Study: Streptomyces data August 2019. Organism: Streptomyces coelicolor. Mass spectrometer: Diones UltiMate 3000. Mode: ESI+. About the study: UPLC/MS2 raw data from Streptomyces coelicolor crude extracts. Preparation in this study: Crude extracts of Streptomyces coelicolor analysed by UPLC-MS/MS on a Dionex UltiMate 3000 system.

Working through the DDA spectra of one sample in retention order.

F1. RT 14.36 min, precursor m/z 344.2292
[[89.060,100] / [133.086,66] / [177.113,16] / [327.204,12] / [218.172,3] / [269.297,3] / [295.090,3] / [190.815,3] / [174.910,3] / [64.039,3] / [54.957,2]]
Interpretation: [M+NH4]+ of C14H30O8: heptaethylene glycol, OCCOCCOCCOCCOCCOCCOCCO. Class: Organooxygen compounds.
Candidates for C14H30O8 [M+NH4]+, with the chance of each: heptaethylene glycol, OCCOCCOCCOCCOCCOCCOCCO, p=95%; not listed, p=5%
Assigned peaks: 89.060 C4H9O2+ (piece *CCOCCO); 133.086 C6H13O3+ (piece *CCOCCOCCO); 177.113 C8H17O4+ (piece *CCOCCOCCOCCO); 327.204 C14H31O8+ (NH3 lost)

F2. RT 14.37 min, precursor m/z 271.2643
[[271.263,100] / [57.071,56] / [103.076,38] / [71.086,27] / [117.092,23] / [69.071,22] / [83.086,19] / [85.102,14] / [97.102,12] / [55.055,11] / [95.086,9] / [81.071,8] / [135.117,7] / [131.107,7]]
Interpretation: C17H35O2+; most likely C17H34O2 as [M+H]+. No structure assigned.
Candidates for C17H34O2 [M+H]+, with the chance of each: Methyl hexadecanoate, CCCCCCCCCCCCCCCC(=O)OC, p=38%; not listed, p=62%
Assigned peaks: 55.055 C4H7+; 57.071 C4H9+; 69.071 C5H9+; 71.086 C5H11+; 81.071 C6H9+; 83.086 C6H11+; 85.102 C6H13+; 95.086 C7H11+; 97.102 C7H13+; 103.076 C5H11O2+; 117.092 C6H13O2+; 131.107 C7H15O2+; 135.117 C10H15+; 271.263 C17H35O2+ precursor

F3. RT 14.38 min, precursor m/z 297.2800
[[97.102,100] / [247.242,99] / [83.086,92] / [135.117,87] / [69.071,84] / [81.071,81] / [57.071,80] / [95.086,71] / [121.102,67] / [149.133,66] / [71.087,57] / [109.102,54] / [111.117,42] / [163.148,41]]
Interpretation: Ion formula C19H37O2+; adduct and structure open.
Assigned peaks: 57.071 C4H9+; 69.071 C5H9+; 71.087 C5H11+; 81.071 C6H9+; 83.086 C6H11+; 95.086 C7H11+; 97.102 C7H13+; 109.102 C8H13+; 111.117 C8H15+; 121.102 C9H13+; 135.117 C10H15+; 149.133 C11H17+

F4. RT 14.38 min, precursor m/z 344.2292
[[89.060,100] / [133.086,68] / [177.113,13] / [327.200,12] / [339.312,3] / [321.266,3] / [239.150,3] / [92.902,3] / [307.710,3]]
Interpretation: [M+NH4]+ of C14H30O8: heptaethylene glycol, OCCOCCOCCOCCOCCOCCOCCO.
Candidates for C14H30O8 [M+NH4]+, with the chance of each: heptaethylene glycol, OCCOCCOCCOCCOCCOCCOCCO, p=95%; not listed, p=5%
Assigned peaks: 89.060 C4H9O2+ (piece *CCOCCO); 133.086 C6H13O3+ (piece *CCOCCOCCO); 177.113 C8H17O4+ (piece *CCOCCOCCOCCO)

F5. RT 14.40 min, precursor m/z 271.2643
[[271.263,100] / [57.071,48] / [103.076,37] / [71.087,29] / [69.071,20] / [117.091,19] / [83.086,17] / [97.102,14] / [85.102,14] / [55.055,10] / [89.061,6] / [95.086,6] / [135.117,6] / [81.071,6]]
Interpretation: C17H35O2+; most likely C17H34O2 as [M+H]+. No structure assigned.
Candidates for C17H34O2 [M+H]+, with the chance of each: Methyl hexadecanoate, CCCCCCCCCCCCCCCC(=O)OC, p=38%; not listed, p=62%
Assigned peaks: 55.055 C4H7+; 57.071 C4H9+; 69.071 C5H9+; 71.087 C5H11+; 81.071 C6H9+; 83.086 C6H11+; 85.102 C6H13+; 95.086 C7H11+; 97.102 C7H13+; 103.076 C5H11O2+; 117.091 C6H13O2+; 135.117 C10H15+; 271.263 C17H35O2+ precursor

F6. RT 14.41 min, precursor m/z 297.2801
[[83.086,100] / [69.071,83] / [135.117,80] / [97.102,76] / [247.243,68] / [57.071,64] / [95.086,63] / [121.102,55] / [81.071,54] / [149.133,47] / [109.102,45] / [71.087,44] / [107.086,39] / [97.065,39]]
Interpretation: Ion formula C19H37O2+; adduct and structure open.
Assigned peaks: 57.071 C4H9+; 69.071 C5H9+; 71.087 C5H11+; 81.071 C6H9+; 83.086 C6H11+; 95.086 C7H11+; 97.065 C6H9O+; 97.102 C7H13+; 107.086 C8H11+; 109.102 C8H13+; 121.102 C9H13+; 135.117 C10H15+; 149.133 C11H17+; 247.243 C18H31+ (CH6O2 lost)

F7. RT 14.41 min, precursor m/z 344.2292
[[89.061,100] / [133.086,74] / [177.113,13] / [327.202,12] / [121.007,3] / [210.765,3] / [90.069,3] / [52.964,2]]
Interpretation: [M+NH4]+ of C14H30O8: heptaethylene glycol, OCCOCCOCCOCCOCCOCCOCCO.
Candidates for C14H30O8 [M+NH4]+, with the chance of each: heptaethylene glycol, OCCOCCOCCOCCOCCOCCOCCO, p=95%; not listed, p=5%
Assigned peaks: 89.061 C4H9O2+ (piece *CCOCCO); 133.086 C6H13O3+ (piece *CCOCCOCCO); 177.113 C8H17O4+ (piece *CCOCCOCCOCCO); 327.202 C14H31O8+ (NH3 lost)

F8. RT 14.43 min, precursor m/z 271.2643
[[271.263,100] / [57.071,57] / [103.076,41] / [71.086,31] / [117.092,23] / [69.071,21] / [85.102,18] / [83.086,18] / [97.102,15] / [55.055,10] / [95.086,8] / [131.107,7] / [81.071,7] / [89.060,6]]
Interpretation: C17H35O2+; most likely C17H34O2 as [M+H]+. No structure assigned.
Candidates for C17H34O2 [M+H]+, with the chance of each: Methyl hexadecanoate, CCCCCCCCCCCCCCCC(=O)OC, p=38%; not listed, p=62%
Assigned peaks: 55.055 C4H7+; 57.071 C4H9+; 69.071 C5H9+; 71.086 C5H11+; 81.071 C6H9+; 83.086 C6H11+; 85.102 C6H13+; 95.086 C7H11+; 97.102 C7H13+; 103.076 C5H11O2+; 117.092 C6H13O2+; 131.107 C7H15O2+; 271.263 C17H35O2+ precursor

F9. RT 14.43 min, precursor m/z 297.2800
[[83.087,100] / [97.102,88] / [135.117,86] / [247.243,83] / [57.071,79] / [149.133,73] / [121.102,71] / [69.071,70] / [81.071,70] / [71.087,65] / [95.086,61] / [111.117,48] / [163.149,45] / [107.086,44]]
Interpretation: Ion formula C19H37O2+; adduct and structure open.
Assigned peaks: 57.071 C4H9+; 69.071 C5H9+; 71.087 C5H11+; 81.071 C6H9+; 83.087 C6H11+; 95.086 C7H11+; 97.102 C7H13+; 107.086 C8H11+; 111.117 C8H15+; 121.102 C9H13+; 135.117 C10H15+; 149.133 C11H17+; 163.149 C12H19+; 247.243 C18H31+ (CH6O2 lost)

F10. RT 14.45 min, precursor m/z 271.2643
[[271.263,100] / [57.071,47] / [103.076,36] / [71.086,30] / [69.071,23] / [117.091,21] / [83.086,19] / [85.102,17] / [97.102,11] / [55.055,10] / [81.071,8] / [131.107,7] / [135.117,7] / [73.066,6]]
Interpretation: C17H35O2+; most likely C17H34O2 as [M+H]+. No structure assigned.
Candidates for C17H34O2 [M+H]+, with the chance of each: Methyl hexadecanoate, CCCCCCCCCCCCCCCC(=O)OC, p=38%; not listed, p=62%
Assigned peaks: 55.055 C4H7+; 57.071 C4H9+; 69.071 C5H9+; 71.086 C5H11+; 73.066 C4H9O+; 81.071 C6H9+; 83.086 C6H11+; 85.102 C6H13+; 97.102 C7H13+; 103.076 C5H11O2+; 117.091 C6H13O2+; 131.107 C7H15O2+; 135.117 C10H15+; 271.263 C17H35O2+ precursor

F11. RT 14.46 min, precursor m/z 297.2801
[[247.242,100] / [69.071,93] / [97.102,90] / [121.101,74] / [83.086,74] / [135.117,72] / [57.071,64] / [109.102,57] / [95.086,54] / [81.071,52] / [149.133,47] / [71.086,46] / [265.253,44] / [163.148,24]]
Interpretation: Ion formula C19H37O2+; adduct and structure open. Class: Fatty Acyls.
Assigned peaks: 57.071 C4H9+; 69.071 C5H9+; 71.086 C5H11+; 81.071 C6H9+; 83.086 C6H11+; 95.086 C7H11+; 97.102 C7H13+; 109.102 C8H13+; 121.101 C9H13+; 135.117 C10H15+; 149.133 C11H17+; 163.148 C12H19+; 247.242 C18H31+ (CH6O2 lost)

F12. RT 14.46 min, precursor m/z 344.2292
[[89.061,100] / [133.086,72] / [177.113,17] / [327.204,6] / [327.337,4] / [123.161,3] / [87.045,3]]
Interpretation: [M+NH4]+ of C14H30O8: heptaethylene glycol, OCCOCCOCCOCCOCCOCCOCCO.
Candidates for C14H30O8 [M+NH4]+, with the chance of each: heptaethylene glycol, OCCOCCOCCOCCOCCOCCOCCO, p=95%; not listed, p=5%
Assigned peaks: 89.061 C4H9O2+ (piece *CCOCCO); 133.086 C6H13O3+ (piece *CCOCCOCCO); 177.113 C8H17O4+ (piece *CCOCCOCCOCCO); 327.204 C14H31O8+ (NH3 lost)
